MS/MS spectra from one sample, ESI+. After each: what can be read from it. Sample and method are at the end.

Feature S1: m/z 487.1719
311.1394:100[C18H19N2O3+ loss of C6H8O6] 136.0760:24[C8H10NO+] 283.1449:17[C17H19N2O2+] 120.0809:13[C8H10N+] 384.9673:12 205.0972:10[C11H13N2O2+] 141.0182:8[C6H5O4+] 177.0545:8[C10H9O3+] 178.2254:5 107.0493:5[C7H7O+] 412.0607:4 366.9586:4 323.0148:4 326.0550:4 85.0284:3 311.0256:3 304.8163:3 439.8614:3 173.1867:3 210.7958:3 64.8852:2
ID: C24H27N2O9+; most likely C24H26N2O9 as [M+H]+. No structure assigned. Class: Organooxygen compounds. Confidence 0.91. Energy setting: 30.
Possible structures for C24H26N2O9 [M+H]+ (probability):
- O=C1NC(Cc2ccc(OC3OC(C(=O)O)C(O)C(O)C3O)cc2)C(=O)NC1Cc1ccccc1 (in silico) (0.18)
- other (0.82)

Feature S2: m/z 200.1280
200.1283:100[precursor] 182.1177:40[C10H16NO2+ loss of H2O] 133.9886:10 114.9717:6 74.0966:6[C4H12N+ loss of C6H6O3] 75.1000:3 130.9741:3 158.9884:2 96.9611:2 82.0653:2[C5H8N+ loss of C5H10O3] 157.9927:2 115.9782:2 182.0039:2 135.9455:2 158.9614:2 100.0759:2[C5H10NO+ loss of C5H8O2] 116.9621:2 159.9685:2 176.9822:2 131.9743:2 168.1020:1 101.0791:1 172.0754:1 155.9747:1
ID: The ion is C10H18NO3+. Confidence 0.97. Energy setting: 20.

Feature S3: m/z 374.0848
198.0526:100[C10H9NNaO2+ loss of C6H8O6] 180.1102:41 374.0851:32[precursor] 217.0318:32[C6H10NaO7+ loss of C10H7NO] 130.0650:24[C9H8N+] 198.0749:23 85.0284:22[C4H5O2+] 203.0852:19[C16H11+ loss of H6NNaO8] 179.1065:19[C11H15O2+ loss of C5H2NNaO6] 135.1166:18[C10H15+] 136.1201:16 119.0102:14[C5H4NaO2+] 203.0598:13 70.0650:13[C4H8N+] 185.0485:12 162.0994:11 108.0889:11 152.0706:11[C8H10NO2+] 199.0213:11[C6H8NaO6+ loss of C10H9NO2] 314.0639:10[C14H13NNaO6+ loss of C2H4O2] 134.1046:10 197.1170:10 107.0854:9[C8H11+] 198.1207:9 125.0234:9[C6H5O3+] 86.0964:9[C5H12N+] 120.0808:9[C8H10N+] 114.0661:9
ID: C16H17NNaO8+; most likely C16H17NO8 as [M+Na]+. No structure assigned. Confidence 0.97. Energy setting: 40.

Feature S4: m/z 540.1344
337.0540:100[C13H14NaO9+] 402.1019:97[C14H21NNaO11+ loss of C7H6O3] 199.0217:25[C6H8NaO6+] 226.0692:12[C8H13NNaO5+] 161.0214:8[C7H6NaO3+] 244.0790:5[C8H15NNaO6+] 489.4641:5 140.9155:5 462.2455:5 240.2939:4 338.1131:4 481.8271:4 124.0905:3
ID: C21H27NNaO14+; most likely C21H27NO14 as [M+Na]+. No structure assigned. Class: Organooxygen compounds. Confidence 0.94. Energy setting: 25.

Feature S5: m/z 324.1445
85.0286:100[C4H5O2+] 135.0443:28[C8H7O2+ loss of C8H15NO4] 163.0867:26 181.0972:10 60.0808:7[C3H10N+] 84.0809:4 55.0543:3 251.1180:3 252.1252:3 130.0650:3 178.2283:3 79.0544:2 83.0856:2 117.0699:2 81.0697:2 279.1136:2 95.0492:2 56.9649:2
ID: The ion is C16H22NO6+. Confidence 0.92. Energy setting: 50.

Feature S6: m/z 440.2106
440.2104:100[precursor] 122.0272:10[C3H8NO2S+] 301.1799:4[C19H25O3+ loss of C3H9NO3S] 351.1623:1[C19H27O4S+ loss of C3H7NO2] 255.1744:1[C18H23O+ loss of C4H11NO5S] 319.1904:1[C19H27O4+ loss of C3H7NO2S] 422.1385:1 422.1993:1[C22H32NO5S+ loss of H2O]
ID: Ion formula probably C22H34NO6S+. Confidence 0.68. Energy setting: 10.

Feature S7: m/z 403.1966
149.0962:100[C10H13O+] 125.0962:73[C8H13O+] 209.1536:46[C13H21O2+ loss of C6H10O7] 191.1430:28[C13H19O+] 153.0912:27[C9H13O2+] 151.1119:24[C10H15O+] 107.0857:14[C8H11+] 149.1329:14[C11H17+] 135.0806:14[C9H11O+] 121.1011:13[C9H13+] 163.1480:12[C12H19+] 173.1323:12[C13H17+] 99.0804:11[C6H11O+] 133.1010:10[C10H13+] 95.0855:8[C7H11+] 137.0959:8[C9H13O+] 109.1012:7[C8H13+] 345.0736:7 85.0284:6[C4H5O2+] 69.0335:6[C4H5O+] 123.1168:6[C9H15+] 141.0182:6[C6H5O4+] 55.0542:5[C4H7+] 97.1009:5[C7H13+] 147.1167:5[C11H15+] 139.1119:4[C9H15O+] 165.1282:4[C11H17O+] 125.0598:4
ID: C19H31O9+; most likely C19H30O9 as [M+H]+. No structure assigned. Confidence 0.90. Energy setting: 40.

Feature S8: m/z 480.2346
342.1817:100[C19H24N3O3+ loss of C4H10O5] 177.0548:36[C10H9O3+] 276.1232:31[C15H18NO4+] 294.1341:26[C15H20NO5+ loss of C8H14N2O3] 304.1183:26[C16H18NO5+ loss of C7H16N2O3] 156.0812:21[C11H10N+] 301.1550:19[C17H21N2O3+ loss of C6H13NO5] 444.2140:17[C23H30N3O6+ loss of 2 H2O] 258.1126:16[C15H16NO3+] 480.2351:14[precursor] 384.1923:12[C21H26N3O4+ loss of C2H8O4] 318.1818:12[C17H24N3O3+ loss of C6H10O5] 343.1653:11[C19H23N2O4+ loss of C4H11NO4] 360.1924:11[C19H26N3O4+ loss of C4H8O4] 183.0920:10[C12H11N2+] 322.0607:9 304.1544:9[C17H22NO4+ loss of C6H12N2O4] 144.0807:9[C10H10N+] 445.1979:8[C23H29N2O7+ loss of H2O + NH3] 260.0600:7 308.0453:7 304.0502:7 321.1446:6[C16H21N2O5+ loss of C7H13NO3] 405.0495:6 255.1709:6[C13H23N2O3+] 227.1759:6[C12H23N2O2+] 185.0109:5 168.0813:4[C12H10N+]
ID: C23H34N3O8+; most likely C23H33N3O8 as [M+H]+. No structure assigned. Class: Carboxylic acids and derivatives. Confidence 0.95. Energy setting: 25.

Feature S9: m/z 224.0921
124.0397:100[C6H6NO2+ loss of C5H8O2] 55.0545:41[C4H7+ loss of C7H7NO4] 120.0811:15[C8H10N+ loss of C3H4O4] 78.0341:10[C5H4N+ loss of C6H10O4] 146.0603:9[C9H8NO+ loss of C2H6O3] 194.9746:9 101.0600:9[C5H9O2+ loss of C6H5NO2] 165.0900:9 59.0494:8[C3H7O+ loss of C8H7NO3] 114.0664:8 178.0977:8 94.0655:7[C6H8N+ loss of C5H6O4] 108.0447:7[C6H6NO+ loss of C5H8O3] 138.0553:6[C7H8NO2+ loss of C4H6O2] 165.0247:6 132.9590:6 114.9485:6 110.0605:6[C6H8NO+ loss of C5H6O3] 80.0497:5[C5H6N+ loss of C6H8O4] 155.9752:5 201.0142:5 83.0495:5[C5H7O+ loss of C6H7NO3] 134.0970:5[C9H12N+ loss of C2H2O4] 193.0849:4 109.9888:4 92.9621:4 150.0918:4 111.0444:3
ID: The ion is C11H14NO4+. Confidence 0.99. Energy setting: 40.

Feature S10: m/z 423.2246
423.2241:100[precursor] 223.1082:24[C11H15N2O3+] 330.1820:9[C18H24N3O3+ loss of C2H7NO3] 269.9917:6 310.1404:5[C14H20N3O5+ loss of C6H11NO] 247.0943:4 348.1919:3[C18H26N3O4+ loss of C2H5NO2] 201.1233:3[C9H17N2O3+] 302.1219:2 406.0436:2 247.1090:1[C13H15N2O3+ loss of C7H16N2O3] 251.9808:1 286.0390:1 120.0810:1[C8H10N+] 365.2182:1[C18H29N4O4+ loss of C2H2O2] 361.7977:1 387.1469:1 301.1186:1 72.0361:1 382.1980:1 138.1312:1 220.7504:1 338.0398:1 363.9680:1
ID: The ion is C20H31N4O6+. Class: Polypeptides. Confidence 0.98. Energy setting: 10.

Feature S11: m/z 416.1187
223.0602:100[C11H11O5+ loss of C6H11NO6] 163.0391:13[C9H7O3+] 251.1029:12 253.1183:11 223.1081:8 136.0756:8 240.1229:6[C12H18NO4+ loss of C5H4O7] 166.0862:5[C9H12NO2+] 334.0249:5 316.0135:5 223.0966:4[C12H15O4+ loss of C5H7NO7] 311.9784:4 89.0598:4 265.0704:3 205.0862:3 144.0442:3 120.0808:3 240.1034:3 273.0651:3 159.0292:3 137.8334:3 71.0108:3 204.1953:3 257.0490:3 394.0060:3 272.9514:3 391.1288:3 146.0989:3
ID: The ion is C17H22NO11+. Another ion of the same compound would help confirm this. Confidence 0.91. Energy setting: 20.

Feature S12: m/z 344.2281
89.0599:100[C4H9O2+] 133.0860:19[C6H13O3+] 85.0286:18[C4H5O2+] 144.0656:13 141.0004:11 225.0217:9 178.2279:8 88.0393:8 168.0654:3 262.1438:3 95.0856:2 98.0601:2 275.2746:2 130.0652:2 226.0744:2
ID: C14H30O8, seen as [M+NH4]+; assigned to heptaethylene glycol, OCCOCCOCCOCCOCCOCCOCCO. Class: Organooxygen compounds. Confidence 0.92. Energy setting: 40.
Possible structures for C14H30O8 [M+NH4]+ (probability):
- heptaethylene glycol, OCCOCCOCCOCCOCCOCCOCCO (0.92)
- other (0.08)

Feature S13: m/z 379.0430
379.0428:100[precursor] 250.0001:8[C6H13NNaO2S3+ loss of C5H7NO3] 216.0123:1[C6H11NNaO2S2+ loss of C5H9NO3S] 186.0194:1 203.0682:1 229.1182:1 152.0316:1[C5H7NNaO3+]
ID: C11H20N2NaO5S3+; most likely C11H20N2O5S3 as [M+Na]+. No structure assigned. Class: Carboxylic acids and derivatives. Confidence 0.94. Energy setting: 10.

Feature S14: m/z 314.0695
194.0033:100[C9H6O3S+•] 121.0108:33[C7H5S+ loss of C6H11NO6] 166.0085:23[C8H6O2S+•] 149.0057:19[C8H5OS+ loss of C5H11NO5] 209.0267:15[C10H9O3S+ loss of C3H7NO3] 165.0004:15[C8H5O2S+ loss of C5H11NO4] 88.0395:14[C3H6NO2+] 218.9051:13 85.0285:12[C4H5O2+] 200.8942:8 56.9648:7 190.9100:6 130.0651:6[C9H8N+ loss of C4H8O6S] 137.0055:6[C7H5OS+ loss of C6H11NO5] 70.0651:5[C4H8N+] 144.0444:5[C9H6NO+ loss of C4H10O5S] 91.0541:4[C7H7+] 94.0651:4[C6H8N+] 191.9955:4[C5H6NO5S+ loss of C8H10O] 109.0106:4 84.0808:4 194.9741:4 84.9596:3 172.8993:3 192.9954:3 190.9345:2 214.8731:2 51.9400:2
ID: C13H16NO6S+; most likely C13H15NO6S as [M+H]+. No structure assigned. Confidence 0.94. Energy setting: 60.

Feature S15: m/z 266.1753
121.0286:100[C7H5O2+ loss of C8H19NO] 58.0653:65[C3H8N+] 107.0493:32[C7H7O+ loss of C8H17NO2] 145.0650:30[C10H9O+ loss of C5H15NO2] 161.1075:26 111.0443:18[C6H7O2+ loss of C9H17NO] 84.0446:14 91.0544:14[C7H7+ loss of C8H17NO3] 110.0966:13[C7H12N+ loss of C8H12O3] 133.0647:9[C9H9O+ loss of C6H15NO2] 196.0288:7 95.0491:7[C6H7O+ loss of C9H17NO2] 84.9596:7 56.9648:7 93.0698:6[C7H9+ loss of C8H15NO3] 116.9661:6 133.0758:6 121.0648:5[C8H9O+ loss of C7H15NO2] 159.0804:5 105.0698:5[C8H9+ loss of C7H15NO3] 84.0808:5[C5H10N+ loss of C10H14O3] 67.0542:4[C5H7+ loss of C10H17NO3] 82.0652:4[C5H8N+ loss of C10H16O3] 198.0241:4 95.0729:4 70.0652:3[C4H8N+ loss of C11H16O3] 187.1117:3 197.0282:3
ID: Level 3: related to the [M+H]+ ion of Tramadol N-Oxide, COc1cccc(C2(O)CCCCC2C[N+](C)(C)[O-])c1, with -CH2 (-14.0157 Da). 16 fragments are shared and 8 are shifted. Ion C15H24NO3+, neutral C15H23NO3. The scaffold is a hypothesis. Energy setting: 50.

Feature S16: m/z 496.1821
182.1178:100[C10H16NO2+] 320.1496:39[C17H22NO5+ loss of C6H8O6] 136.0759:18[C8H10NO+]
ID: The ion is C23H30NO11+. Confidence 0.98. Energy setting: 30.

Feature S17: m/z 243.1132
243.1134:100[precursor] 215.1180:12[C13H15N2O+ loss of CO] 99.0806:3[C6H11O+ loss of C8H4N2O] 202.0011:2 184.0282:2 225.1117:2 81.0699:2[C6H9+ loss of C8H6N2O2] 220.0114:2 238.0388:2 197.1291:2 85.0284:2[C4H5O2+ loss of C10H10N2] 201.0097:2 120.0807:1[C8H10N+ loss of C6H5NO2] 187.1230:1[C12H15N2+ loss of C2O2] 202.0387:1 219.9782:1 197.1075:1[C13H13N2+ loss of CH2O2] 160.9643:1 219.9667:1 200.9993:1 223.0908:1 174.0060:1 225.1242:1 201.9676:1 214.0854:1 219.9491:1 179.1071:1 215.0585:1
ID: The ion is C14H15N2O2+. Confidence 0.94. Energy setting: 10.

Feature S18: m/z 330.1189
154.0865:100[C8H12NO2+ loss of C6H8O6] 85.0286:2
ID: The ion is C14H20NO8+. Confidence 0.97. Energy setting: 40.

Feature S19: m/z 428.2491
411.2220:100[C18H35O10+ loss of NH3] 182.0810:21[C9H12NO3+] 369.0492:17 133.0856:17[C6H13O3+] 260.9911:13 278.9644:12 261.1334:11 89.0597:10[C4H9O2+] 111.0440:10[C6H7O2+] 252.1276:10 279.0023:9 251.1255:8 131.0701:8[C6H11O3+] 99.0440:8[C5H7O2+] 233.0084:8 275.0184:8 235.0974:7[C13H15O4+ loss of C5H23NO6] 387.0218:7 305.1598:7 164.0713:7[C9H10NO2+] 199.0961:7[C10H15O4+] 78.8965:6 97.8945:6 210.9895:6 148.0889:6 85.9469:6 366.8029:6 108.0302:6
ID: The ion is C18H38NO10+. Another ion of the same compound would help confirm this. Confidence 0.91. Energy setting: 20.

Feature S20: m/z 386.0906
168.1020:100[C9H14NO2+] 386.0907:90[precursor] 306.1338:23[C16H20NO5+ loss of SO3] 136.0758:10[C8H10NO+] 149.0963:2
ID: Formula only (level 4): ion C16H20NO8S+; adduct uncertain. Energy setting: 20.

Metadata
Organism listed for the study: Homo sapiens
Study: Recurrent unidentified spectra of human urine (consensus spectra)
